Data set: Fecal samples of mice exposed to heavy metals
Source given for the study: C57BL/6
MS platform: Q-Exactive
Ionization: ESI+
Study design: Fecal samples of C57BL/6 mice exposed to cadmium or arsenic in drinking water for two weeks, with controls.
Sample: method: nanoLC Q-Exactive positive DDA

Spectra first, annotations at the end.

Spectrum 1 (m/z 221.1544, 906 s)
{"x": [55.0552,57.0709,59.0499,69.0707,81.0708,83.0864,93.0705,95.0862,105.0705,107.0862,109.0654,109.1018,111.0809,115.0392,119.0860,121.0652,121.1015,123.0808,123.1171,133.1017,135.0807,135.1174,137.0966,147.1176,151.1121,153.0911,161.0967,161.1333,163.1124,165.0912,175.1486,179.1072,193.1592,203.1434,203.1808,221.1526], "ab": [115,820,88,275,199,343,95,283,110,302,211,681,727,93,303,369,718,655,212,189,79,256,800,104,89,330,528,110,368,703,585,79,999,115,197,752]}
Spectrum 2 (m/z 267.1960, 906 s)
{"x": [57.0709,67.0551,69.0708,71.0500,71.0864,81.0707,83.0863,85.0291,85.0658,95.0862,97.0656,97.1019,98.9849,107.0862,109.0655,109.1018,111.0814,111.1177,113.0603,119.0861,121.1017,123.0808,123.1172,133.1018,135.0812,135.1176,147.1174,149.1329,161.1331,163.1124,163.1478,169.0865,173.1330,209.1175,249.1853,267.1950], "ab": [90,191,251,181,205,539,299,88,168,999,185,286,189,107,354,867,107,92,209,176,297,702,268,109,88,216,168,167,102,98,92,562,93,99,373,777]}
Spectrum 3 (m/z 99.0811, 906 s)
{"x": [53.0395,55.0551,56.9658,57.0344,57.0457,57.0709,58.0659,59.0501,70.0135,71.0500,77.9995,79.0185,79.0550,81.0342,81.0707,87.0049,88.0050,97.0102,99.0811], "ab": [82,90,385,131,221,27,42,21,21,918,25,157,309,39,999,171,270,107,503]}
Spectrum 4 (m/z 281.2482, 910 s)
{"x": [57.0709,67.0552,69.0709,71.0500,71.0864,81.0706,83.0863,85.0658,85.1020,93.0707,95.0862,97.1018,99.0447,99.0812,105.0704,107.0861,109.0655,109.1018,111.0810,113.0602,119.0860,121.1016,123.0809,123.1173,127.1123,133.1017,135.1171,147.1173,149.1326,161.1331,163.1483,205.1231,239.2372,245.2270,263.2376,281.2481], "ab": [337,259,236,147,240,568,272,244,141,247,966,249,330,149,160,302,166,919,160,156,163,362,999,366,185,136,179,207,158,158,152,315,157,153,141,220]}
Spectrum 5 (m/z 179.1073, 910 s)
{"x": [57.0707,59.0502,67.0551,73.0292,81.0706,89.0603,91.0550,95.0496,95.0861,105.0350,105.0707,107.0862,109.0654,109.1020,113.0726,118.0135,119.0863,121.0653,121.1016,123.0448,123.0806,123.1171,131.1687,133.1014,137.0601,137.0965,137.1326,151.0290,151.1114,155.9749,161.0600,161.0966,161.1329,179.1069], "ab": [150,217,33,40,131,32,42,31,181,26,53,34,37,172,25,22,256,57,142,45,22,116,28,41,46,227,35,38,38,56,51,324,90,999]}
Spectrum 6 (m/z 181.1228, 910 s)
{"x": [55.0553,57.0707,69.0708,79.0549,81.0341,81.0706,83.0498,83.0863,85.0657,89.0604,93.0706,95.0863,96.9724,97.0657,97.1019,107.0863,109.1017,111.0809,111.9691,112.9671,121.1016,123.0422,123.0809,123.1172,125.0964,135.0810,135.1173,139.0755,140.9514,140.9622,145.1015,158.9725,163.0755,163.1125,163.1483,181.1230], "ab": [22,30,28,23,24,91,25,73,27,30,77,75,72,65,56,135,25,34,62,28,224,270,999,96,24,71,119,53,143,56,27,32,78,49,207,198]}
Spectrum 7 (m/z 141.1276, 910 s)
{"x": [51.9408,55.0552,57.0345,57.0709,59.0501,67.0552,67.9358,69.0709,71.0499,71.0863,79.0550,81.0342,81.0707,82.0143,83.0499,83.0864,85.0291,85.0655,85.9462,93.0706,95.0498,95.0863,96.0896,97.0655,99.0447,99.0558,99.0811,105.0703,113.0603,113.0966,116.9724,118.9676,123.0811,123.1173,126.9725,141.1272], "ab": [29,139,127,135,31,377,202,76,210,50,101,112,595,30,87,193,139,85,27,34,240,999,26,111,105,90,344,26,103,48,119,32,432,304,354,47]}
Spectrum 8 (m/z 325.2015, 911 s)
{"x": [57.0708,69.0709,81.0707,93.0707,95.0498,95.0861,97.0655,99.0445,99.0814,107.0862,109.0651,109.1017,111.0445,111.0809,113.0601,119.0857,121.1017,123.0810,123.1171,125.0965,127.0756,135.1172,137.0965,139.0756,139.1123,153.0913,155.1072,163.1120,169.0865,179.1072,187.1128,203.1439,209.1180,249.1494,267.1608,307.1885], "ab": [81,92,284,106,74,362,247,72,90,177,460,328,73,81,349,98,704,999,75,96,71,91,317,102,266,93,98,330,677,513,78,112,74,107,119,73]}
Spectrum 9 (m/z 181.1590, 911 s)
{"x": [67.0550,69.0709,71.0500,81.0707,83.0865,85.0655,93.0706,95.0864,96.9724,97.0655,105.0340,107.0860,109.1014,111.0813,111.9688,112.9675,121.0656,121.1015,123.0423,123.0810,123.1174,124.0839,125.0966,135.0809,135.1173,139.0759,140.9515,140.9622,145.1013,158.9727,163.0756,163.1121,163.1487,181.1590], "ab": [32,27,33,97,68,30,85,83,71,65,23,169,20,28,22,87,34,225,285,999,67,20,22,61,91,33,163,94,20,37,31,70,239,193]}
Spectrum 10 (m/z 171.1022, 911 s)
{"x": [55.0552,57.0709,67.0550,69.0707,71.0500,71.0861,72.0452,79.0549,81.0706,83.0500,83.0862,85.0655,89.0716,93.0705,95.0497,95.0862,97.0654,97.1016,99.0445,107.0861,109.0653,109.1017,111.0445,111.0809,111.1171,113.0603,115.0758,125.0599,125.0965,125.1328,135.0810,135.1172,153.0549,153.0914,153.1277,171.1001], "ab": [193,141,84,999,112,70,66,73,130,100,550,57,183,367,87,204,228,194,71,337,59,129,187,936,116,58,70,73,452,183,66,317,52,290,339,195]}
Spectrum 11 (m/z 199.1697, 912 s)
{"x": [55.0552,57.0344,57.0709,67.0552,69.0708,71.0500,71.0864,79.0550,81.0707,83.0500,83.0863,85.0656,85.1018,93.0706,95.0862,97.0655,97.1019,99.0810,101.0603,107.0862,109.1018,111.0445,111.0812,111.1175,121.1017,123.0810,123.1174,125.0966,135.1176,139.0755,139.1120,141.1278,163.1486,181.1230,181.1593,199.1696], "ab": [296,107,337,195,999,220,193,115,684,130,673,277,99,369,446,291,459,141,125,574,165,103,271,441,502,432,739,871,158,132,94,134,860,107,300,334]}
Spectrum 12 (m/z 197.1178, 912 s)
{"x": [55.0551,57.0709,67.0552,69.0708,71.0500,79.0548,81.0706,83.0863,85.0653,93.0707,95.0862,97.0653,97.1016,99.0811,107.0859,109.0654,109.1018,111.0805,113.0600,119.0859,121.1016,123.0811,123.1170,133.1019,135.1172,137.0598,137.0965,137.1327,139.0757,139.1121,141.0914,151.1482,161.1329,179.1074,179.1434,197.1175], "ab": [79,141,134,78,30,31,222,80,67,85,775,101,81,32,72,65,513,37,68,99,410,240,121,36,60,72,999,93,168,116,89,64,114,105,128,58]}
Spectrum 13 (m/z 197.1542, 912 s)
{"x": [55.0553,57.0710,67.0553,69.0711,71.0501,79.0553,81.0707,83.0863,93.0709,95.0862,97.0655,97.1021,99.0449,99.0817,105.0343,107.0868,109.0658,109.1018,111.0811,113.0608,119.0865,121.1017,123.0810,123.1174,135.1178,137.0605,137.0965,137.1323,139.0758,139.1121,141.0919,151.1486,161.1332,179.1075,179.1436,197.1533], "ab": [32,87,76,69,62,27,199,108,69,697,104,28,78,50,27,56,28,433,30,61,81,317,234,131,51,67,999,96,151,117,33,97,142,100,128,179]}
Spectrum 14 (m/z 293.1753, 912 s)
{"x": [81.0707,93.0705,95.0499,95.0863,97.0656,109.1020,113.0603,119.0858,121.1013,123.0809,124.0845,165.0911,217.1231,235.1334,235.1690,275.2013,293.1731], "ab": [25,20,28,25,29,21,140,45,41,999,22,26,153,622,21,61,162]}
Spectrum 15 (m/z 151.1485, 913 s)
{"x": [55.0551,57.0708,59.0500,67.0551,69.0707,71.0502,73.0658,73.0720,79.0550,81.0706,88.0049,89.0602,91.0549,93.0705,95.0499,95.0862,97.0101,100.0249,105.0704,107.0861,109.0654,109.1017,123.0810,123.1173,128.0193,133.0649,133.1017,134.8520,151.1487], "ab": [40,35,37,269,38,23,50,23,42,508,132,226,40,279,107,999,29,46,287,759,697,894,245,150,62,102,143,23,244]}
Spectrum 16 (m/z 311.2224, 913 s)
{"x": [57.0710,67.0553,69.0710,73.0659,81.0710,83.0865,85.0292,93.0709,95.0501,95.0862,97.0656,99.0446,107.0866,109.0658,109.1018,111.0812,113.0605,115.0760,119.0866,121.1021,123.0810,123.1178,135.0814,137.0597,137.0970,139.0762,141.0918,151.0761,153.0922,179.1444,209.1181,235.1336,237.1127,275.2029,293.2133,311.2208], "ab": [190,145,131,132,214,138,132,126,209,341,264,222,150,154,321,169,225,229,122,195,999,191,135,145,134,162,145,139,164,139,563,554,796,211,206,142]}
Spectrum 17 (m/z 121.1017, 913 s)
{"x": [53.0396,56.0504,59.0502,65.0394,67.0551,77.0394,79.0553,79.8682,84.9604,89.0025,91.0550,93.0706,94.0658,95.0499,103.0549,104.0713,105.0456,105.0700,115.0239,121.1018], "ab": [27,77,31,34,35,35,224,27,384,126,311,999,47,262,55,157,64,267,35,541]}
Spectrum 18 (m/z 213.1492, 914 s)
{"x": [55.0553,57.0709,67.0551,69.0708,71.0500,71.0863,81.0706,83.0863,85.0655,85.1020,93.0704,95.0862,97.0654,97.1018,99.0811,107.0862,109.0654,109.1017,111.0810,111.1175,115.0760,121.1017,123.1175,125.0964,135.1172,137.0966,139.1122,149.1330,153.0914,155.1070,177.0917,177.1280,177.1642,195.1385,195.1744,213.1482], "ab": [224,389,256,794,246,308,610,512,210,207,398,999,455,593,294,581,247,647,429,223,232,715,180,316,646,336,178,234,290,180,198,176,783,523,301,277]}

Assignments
1 (221.1544): Not annotated.
2 (267.1960): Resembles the [M+H]+ spectrum of b-Caryophyllene oxide (C=C1CCC2OC2(C)CCC2C1CC2(C)C, m/z 221.1900); the precursor differs by +CH2O2. That gives C16H26O3 ([M+H]+). The link is tentative.
Peak formulas, by exact mass: 57.0709 = C4H9+; 67.0551 = C5H7+; 69.0708 = C5H9+; 71.0500 = C4H7O+; 81.0707 = C6H9+; 83.0863 = C6H11+; 85.0658 = C5H9O+; 95.0862 = C7H11+; 97.0656 = C6H9O+; 97.1019 = C7H13+; 107.0862 = C8H11+; 109.0655 = C7H9O+; 109.1018 = C8H13+; 111.0814 = C7H11O+; 111.1177 = C8H15+; 113.0603 = C6H9O2+; 119.0861 = C9H11+; 121.1017 = C9H13+; 123.1172 = C9H15+; 133.1018 = C10H13+; 135.1176 = C10H15+; 147.1174 = C11H15+; 149.1329 = C11H17+; 161.1331 = C12H17+; 169.0865 = C9H13O3+ (loss of C7H14); 249.1853 = C16H25O2+ (loss of H2O); 267.1950 = precursor
3 (99.0811): Composition C6H11O+; not identified further.
Peak formulas, by exact mass: 53.0395 = C4H5+ (loss of C2H6O); 55.0551 = C4H7+ (loss of C2H4O); 57.0344 = C3H5O+ (loss of C3H6); 71.0500 = C4H7O+ (loss of C2H4); 81.0707 = C6H9+ (loss of H2O); 99.0811 = precursor
4 (281.2482): Composition C18H33O2+; not identified further.
Peak formulas, by exact mass: 57.0709 = C4H9+; 67.0552 = C5H7+; 69.0709 = C5H9+; 71.0500 = C4H7O+; 71.0864 = C5H11+; 81.0706 = C6H9+; 83.0863 = C6H11+; 85.0658 = C5H9O+; 85.1020 = C6H13+; 93.0707 = C7H9+; 95.0862 = C7H11+; 97.1018 = C7H13+; 99.0447 = C5H7O2+; 99.0812 = C6H11O+; 105.0704 = C8H9+; 107.0861 = C8H11+; 109.0655 = C7H9O+; 109.1018 = C8H13+; 111.0810 = C7H11O+; 113.0602 = C6H9O2+; 119.0860 = C9H11+; 121.1016 = C9H13+; 123.1173 = C9H15+; 127.1123 = C8H15O+; 133.1017 = C10H13+; 135.1171 = C10H15+; 147.1173 = C11H15+; 149.1326 = C11H17+; 163.1483 = C12H19+; 239.2372 = C16H31O+ (loss of C2H2O); 245.2270 = C18H29+ (loss of 2 H2O); 263.2376 = C18H31O+ (loss of H2O); 281.2481 = precursor
5 (179.1073): Composition C11H15O2+; not identified further. Estimated probability 1.00.
Peak formulas, by exact mass: 57.0707 = C4H9+; 59.0502 = C3H7O+; 67.0551 = C5H7+; 73.0292 = C3H5O2+; 81.0706 = C6H9+ (loss of C5H6O2); 91.0550 = C7H7+ (loss of C4H8O2); 95.0496 = C6H7O+ (loss of C5H8O); 95.0861 = C7H11+ (loss of C4H4O2); 105.0350 = C7H5O+ (loss of C4H10O); 105.0707 = C8H9+ (loss of C3H6O2); 107.0862 = C8H11+ (loss of C3H4O2); 109.0654 = C7H9O+ (loss of C4H6O); 109.1020 = C8H13+ (loss of C3H2O2); 119.0863 = C9H11+ (loss of C2H4O2); 121.0653 = C8H9O+ (loss of C3H6O); 121.1016 = C9H13+ (loss of C2H2O2); 123.0448 = C7H7O2+ (loss of C4H8); 123.1171 = C9H15+ (loss of C2O2); 133.1014 = C10H13+ (loss of CH2O2); 137.0601 = C8H9O2+ (loss of C3H6); 137.0965 = C9H13O+ (loss of C2H2O); 161.0966 = C11H13O+ (loss of H2O); 179.1069 = precursor
6 (181.1228): Composition C11H17O2+; not identified further.
Peak formulas, by exact mass: 81.0706 = C6H9+; 83.0863 = C6H11+ (loss of C5H6O2); 93.0706 = C7H9+ (loss of C4H8O2); 95.0863 = C7H11+ (loss of C4H6O2); 97.0657 = C6H9O+ (loss of C5H8O); 97.1019 = C7H13+ (loss of C4H4O2); 107.0863 = C8H11+ (loss of C3H6O2); 121.1016 = C9H13+ (loss of C2H4O2); 123.1172 = C9H15+ (loss of C2H2O2); 135.0810 = C9H11O+ (loss of C2H6O); 135.1173 = C10H15+ (loss of CH2O2); 139.0755 = C8H11O2+ (loss of C3H6); 163.1125 = C11H15O+ (loss of H2O); 181.1230 = precursor
7 (141.1276): Composition C9H17O+; not identified further.
Peak formulas, by exact mass: 55.0552 = C4H7+ (loss of C5H10O); 57.0345 = C3H5O+ (loss of C6H12); 57.0709 = C4H9+ (loss of C5H8O); 67.0552 = C5H7+ (loss of C4H10O); 69.0709 = C5H9+ (loss of C4H8O); 71.0499 = C4H7O+ (loss of C5H10); 71.0863 = C5H11+ (loss of C4H6O); 79.0550 = C6H7+ (loss of C3H10O); 81.0707 = C6H9+ (loss of C3H8O); 83.0499 = C5H7O+ (loss of C4H10); 83.0864 = C6H11+ (loss of C3H6O); 85.0655 = C5H9O+ (loss of C4H8); 95.0863 = C7H11+ (loss of C2H6O); 97.0655 = C6H9O+ (loss of C3H8); 99.0811 = C6H11O+ (loss of C3H6); 113.0966 = C7H13O+ (loss of C2H4); 123.1173 = C9H15+ (loss of H2O); 141.1272 = precursor
8 (325.2015): Composition C18H29O5+; not identified further. Estimated probability 0.99.
Peak formulas, by exact mass: 57.0708 = C4H9+; 69.0709 = C5H9+; 81.0707 = C6H9+; 93.0707 = C7H9+; 95.0498 = C6H7O+; 95.0861 = C7H11+; 97.0655 = C6H9O+; 99.0445 = C5H7O2+; 99.0814 = C6H11O+; 107.0862 = C8H11+; 109.0651 = C7H9O+; 109.1017 = C8H13+; 111.0445 = C6H7O2+; 111.0809 = C7H11O+; 113.0601 = C6H9O2+; 119.0857 = C9H11+; 121.1017 = C9H13+; 123.1171 = C9H15+; 125.0965 = C8H13O+; 127.0756 = C7H11O2+; 135.1172 = C10H15+; 137.0965 = C9H13O+; 139.0756 = C8H11O2+; 139.1123 = C9H15O+; 153.0913 = C9H13O2+; 155.1072 = C9H15O2+; 163.1120 = C11H15O+; 169.0865 = C9H13O3+; 179.1072 = C11H15O2+; 203.1439 = C14H19O+; 209.1180 = C12H17O3+; 249.1494 = C15H21O3+ (loss of C3H8O2); 267.1608 = C15H23O4+ (loss of C3H6O)
9 (181.1590): Composition C12H21O+; not identified further. Estimated probability 1.00.
Peak formulas, by exact mass: 81.0707 = C6H9+; 83.0865 = C6H11+ (loss of C6H10O); 93.0706 = C7H9+ (loss of C5H12O); 95.0864 = C7H11+ (loss of C5H10O); 97.0655 = C6H9O+ (loss of C6H12); 107.0860 = C8H11+ (loss of C4H10O); 121.1015 = C9H13+ (loss of C3H8O); 123.1174 = C9H15+ (loss of C3H6O); 135.1173 = C10H15+ (loss of C2H6O); 163.1487 = C12H19+ (loss of H2O); 181.1590 = precursor
10 (171.1022): C9H15O3+; most likely C9H14O3 as [M+H]+. No structure assigned.
Candidates for C9H14O3 [M+H]+, with the chance of each: 18% 4-hydroxybut-2-enyl 2-methylbut-2-enoate, CC=C(C)C(=O)OCC=CCO; 4% [(Z)-hex-2-enyl] 2-oxopropanoate, CCCC=CCOC(=O)C(C)=O; 78% other
Peak formulas, by exact mass: 55.0552 = C4H7+; 57.0709 = C4H9+; 67.0550 = C5H7+; 69.0707 = C5H9+; 71.0500 = C4H7O+; 71.0861 = C5H11+; 79.0549 = C6H7+ (loss of C3H8O3); 81.0706 = C6H9+ (loss of C3H6O3); 83.0500 = C5H7O+ (loss of C4H8O2); 83.0862 = C6H11+ (loss of C3H4O3); 85.0655 = C5H9O+ (loss of C4H6O2); 93.0705 = C7H9+ (loss of C2H6O3); 95.0497 = C6H7O+ (loss of C3H8O2); 95.0862 = C7H11+ (loss of C2H4O3); 97.0654 = C6H9O+ (loss of C3H6O2); 97.1016 = C7H13+ (loss of C2H2O3); 99.0445 = C5H7O2+ (loss of C4H8O); 107.0861 = C8H11+ (loss of CH2O2 + H2O); 109.0653 = C7H9O+ (loss of C2H6O2); 109.1017 = C8H13+ (loss of CH2O3); 111.0445 = C6H7O2+ (loss of C3H8O); 111.0809 = C7H11O+ (loss of C2H4O2); 113.0603 = C6H9O2+ (loss of C3H6O); 115.0758 = C6H11O2+ (loss of C3H4O); 125.0599 = C7H9O2+ (loss of C2H6O); 125.0965 = C8H13O+ (loss of CH2O2); 135.0810 = C9H11O+ (loss of 2 H2O); 153.0914 = C9H13O2+ (loss of H2O)
11 (199.1697): C12H23O2+; most likely C12H22O2 as [M+H]+. No structure assigned. Estimated probability 0.98.
Peak formulas, by exact mass: 55.0552 = C4H7+; 57.0344 = C3H5O+; 57.0709 = C4H9+; 67.0552 = C5H7+; 69.0708 = C5H9+; 71.0500 = C4H7O+; 71.0864 = C5H11+; 79.0550 = C6H7+; 81.0707 = C6H9+; 83.0500 = C5H7O+; 83.0863 = C6H11+; 85.0656 = C5H9O+; 85.1018 = C6H13+; 93.0706 = C7H9+; 95.0862 = C7H11+; 97.0655 = C6H9O+; 97.1019 = C7H13+; 99.0810 = C6H11O+; 101.0603 = C5H9O2+ (loss of C7H14); 107.0862 = C8H11+ (loss of C4H12O2); 109.1018 = C8H13+ (loss of C4H10O2); 111.0812 = C7H11O+ (loss of C5H12O); 111.1175 = C8H15+ (loss of C4H8O2); 121.1017 = C9H13+ (loss of C3H10O2); 123.1174 = C9H15+ (loss of C3H8O2); 125.0966 = C8H13O+ (loss of C4H10O); 135.1176 = C10H15+ (loss of C2H8O2); 139.1120 = C9H15O+ (loss of C3H8O); 141.1278 = C9H17O+ (loss of C3H6O); 163.1486 = C12H19+ (loss of 2 H2O); 181.1593 = C12H21O+ (loss of H2O); 199.1696 = precursor
12 (197.1178): Composition C11H17O3+; not identified further. Estimated probability 1.00.
Peak formulas, by exact mass: 55.0551 = C4H7+; 57.0709 = C4H9+; 67.0552 = C5H7+; 69.0708 = C5H9+; 81.0706 = C6H9+; 83.0863 = C6H11+; 85.0653 = C5H9O+; 93.0707 = C7H9+; 95.0862 = C7H11+; 97.0653 = C6H9O+; 97.1016 = C7H13+; 107.0859 = C8H11+ (loss of C3H6O3); 109.0654 = C7H9O+ (loss of C4H8O2); 109.1018 = C8H13+ (loss of C3H4O3); 113.0600 = C6H9O2+ (loss of C5H8O); 119.0859 = C9H11+ (loss of C2H6O3); 121.1016 = C9H13+ (loss of C2H4O3); 123.1170 = C9H15+ (loss of C2H2O3); 135.1172 = C10H15+ (loss of CH2O3); 137.0598 = C8H9O2+ (loss of C3H8O); 137.0965 = C9H13O+ (loss of C2H4O2); 139.0757 = C8H11O2+ (loss of C3H6O); 139.1121 = C9H15O+ (loss of C2H2O2); 141.0914 = C8H13O2+ (loss of C3H4O); 179.1074 = C11H15O2+ (loss of H2O); 197.1175 = precursor
13 (197.1542): C12H21O2+; most likely C12H20O2 as [M+H]+. No structure assigned.
Peak formulas, by exact mass: 57.0710 = C4H9+; 67.0553 = C5H7+; 69.0711 = C5H9+; 71.0501 = C4H7O+; 81.0707 = C6H9+; 83.0863 = C6H11+; 93.0709 = C7H9+; 95.0862 = C7H11+; 97.0655 = C6H9O+; 99.0449 = C5H7O2+ (loss of C7H14); 99.0817 = C6H11O+ (loss of C6H10O); 107.0868 = C8H11+ (loss of C4H10O2); 109.1018 = C8H13+ (loss of C4H8O2); 113.0608 = C6H9O2+ (loss of C6H12); 119.0865 = C9H11+ (loss of C3H10O2); 121.1017 = C9H13+ (loss of C3H8O2); 123.1174 = C9H15+ (loss of C3H6O2); 135.1178 = C10H15+ (loss of C2H6O2); 137.0965 = C9H13O+ (loss of C3H8O); 137.1323 = C10H17+ (loss of C2H4O2); 139.0758 = C8H11O2+ (loss of C4H10); 139.1121 = C9H15O+ (loss of C3H6O); 151.1486 = C11H19+ (loss of CH2O2); 161.1332 = C12H17+ (loss of 2 H2O); 179.1436 = C12H19O+ (loss of H2O); 197.1533 = precursor
14 (293.1753): Ion formula probably C17H25O4+. Estimated probability 0.81.
Peak formulas, by exact mass: 113.0603 = C6H9O2+; 119.0858 = C9H11+; 121.1013 = C9H13+; 217.1231 = C14H17O2+ (loss of C3H8O2); 235.1334 = C14H19O3+ (loss of C3H6O); 293.1731 = precursor
15 (151.1485): Composition C11H19+; not identified further. Estimated probability 1.00.
Peak formulas, by exact mass: 55.0551 = C4H7+ (loss of C7H12); 67.0551 = C5H7+ (loss of C6H12); 79.0550 = C6H7+ (loss of C5H12); 81.0706 = C6H9+ (loss of C5H10); 93.0705 = C7H9+ (loss of C4H10); 95.0862 = C7H11+ (loss of C4H8); 107.0861 = C8H11+ (loss of C3H8); 109.1017 = C8H13+ (loss of C3H6); 123.1173 = C9H15+ (loss of C2H4); 151.1487 = precursor
16 (311.2224): Composition C18H31O4+; not identified further. Estimated probability 1.00.
Peak formulas, by exact mass: 57.0710 = C4H9+; 67.0553 = C5H7+; 69.0710 = C5H9+; 73.0659 = C4H9O+; 81.0710 = C6H9+; 83.0865 = C6H11+; 85.0292 = C4H5O2+; 93.0709 = C7H9+; 95.0501 = C6H7O+; 95.0862 = C7H11+; 97.0656 = C6H9O+; 99.0446 = C5H7O2+; 107.0866 = C8H11+; 109.0658 = C7H9O+; 109.1018 = C8H13+; 111.0812 = C7H11O+; 113.0605 = C6H9O2+; 115.0760 = C6H11O2+; 119.0866 = C9H11+; 121.1021 = C9H13+; 123.1178 = C9H15+; 135.0814 = C9H11O+; 137.0597 = C8H9O2+; 137.0970 = C9H13O+; 139.0762 = C8H11O2+; 141.0918 = C8H13O2+; 151.0761 = C9H11O2+; 153.0922 = C9H13O2+; 179.1444 = C12H19O+; 209.1181 = C12H17O3+; 275.2029 = C18H27O2+ (loss of 2 H2O); 293.2133 = C18H29O3+ (loss of H2O); 311.2208 = precursor
17 (121.1017): Composition C9H13+; not identified further.
Candidates for C9H14O [M+H-H2O]+, with the chance of each: 6% 2-methylocta-3,5,7-trien-2-ol, C=CC=CC=CC(C)(C)O; 6% nona-3,5,7-trien-2-ol, CC=CC=CC=CC(C)O; 4% 2,6-dimethylhept-5-en-3-yn-2-ol, CC(C)=CC#CC(C)(C)O; 84% other
Peak formulas, by exact mass: 79.0553 = C6H7+ (loss of C3H6); 91.0550 = C7H7+ (loss of C2H6); 93.0706 = C7H9+ (loss of C2H4); 105.0700 = C8H9+ (loss of CH4); 121.1018 = precursor
18 (213.1492): Composition C12H21O3+; not identified further.
Peak formulas, by exact mass: 55.0553 = C4H7+; 57.0709 = C4H9+; 67.0551 = C5H7+; 69.0708 = C5H9+; 71.0500 = C4H7O+; 71.0863 = C5H11+; 81.0706 = C6H9+; 83.0863 = C6H11+; 85.0655 = C5H9O+; 85.1020 = C6H13+; 93.0704 = C7H9+; 95.0862 = C7H11+; 97.0654 = C6H9O+; 97.1018 = C7H13+; 99.0811 = C6H11O+; 107.0862 = C8H11+; 109.0654 = C7H9O+; 109.1017 = C8H13+; 111.0810 = C7H11O+; 111.1175 = C8H15+; 115.0760 = C6H11O2+ (loss of C6H10O); 121.1017 = C9H13+ (loss of C3H8O3); 123.1175 = C9H15+ (loss of C3H6O3); 125.0964 = C8H13O+ (loss of C4H8O2); 135.1172 = C10H15+ (loss of C2H6O3); 137.0966 = C9H13O+ (loss of C3H8O2); 139.1122 = C9H15O+ (loss of C3H6O2); 149.1330 = C11H17+ (loss of CH2O2 + H2O); 153.0914 = C9H13O2+ (loss of C3H8O); 155.1070 = C9H15O2+ (loss of C3H6O); 177.1280 = C12H17O+ (loss of 2 H2O); 195.1385 = C12H19O2+ (loss of H2O); 213.1482 = precursor
